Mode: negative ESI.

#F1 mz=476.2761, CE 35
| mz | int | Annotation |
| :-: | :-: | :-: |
| 279.2327 | 100 | C18H31O2- |
| 196.0371 | 9 | C5H11NO5P- |
| 78.9575 | 5 |  |
Annotation?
Level 3: LPE 18:2 | C23H44NO7P | [M-H]-.

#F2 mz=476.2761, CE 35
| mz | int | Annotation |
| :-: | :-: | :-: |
| 279.2326 | 100 | C18H31O2- |
| 265.3088 | 5 |  |
| 196.0368 | 12 |  |
| 99.1255 | 5 |  |
| 85.0293 | 4 | C4H5O2- |
| 78.9576 | 6 |  |
| 73.0987 | 5 |  |
What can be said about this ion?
Level 3: LPE 18:2 | C23H44NO7P | [M-H]-.

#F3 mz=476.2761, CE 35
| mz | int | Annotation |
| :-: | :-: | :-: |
| 427.1905 | 61 |  |
| 279.2678 | 58 | C19H35O- |
| 279.2327 | 100 | C18H31O2- |
| 206.8810 | 55 |  |
| 196.0371 | 82 | C5H11NO5P- |
| 189.0149 | 55 |  |
| 78.9574 | 93 |  |
What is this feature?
lysophosphatidylethanolamine; LPE 18:2; C23H44NO7P; [M-H]-.

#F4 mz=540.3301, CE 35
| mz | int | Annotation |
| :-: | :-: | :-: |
| 450.8690 | 10 |  |
| 423.0696 | 7 |  |
| 420.4149 | 8 |  |
| 316.2553 | 17 |  |
| 255.2325 | 100 | C16H31O2- |
| 224.0673 | 14 |  |
| 78.9574 | 11 |  |
| 72.9288 | 7 |  |
| 55.0015 | 7 |  |
Which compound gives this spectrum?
Composition C25H51NO9P-; not identified further. Class: Glycerophospholipids. Estimated probability 1.00.

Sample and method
Species: Homo sapiens
Mass spectrometer: Thermo LTQ XL
Material: lung tissue
Sample: chromatography: Reversed phase; ACQUITY UPLC BEH C18 (50 x 2.1mm,1.7um)
Data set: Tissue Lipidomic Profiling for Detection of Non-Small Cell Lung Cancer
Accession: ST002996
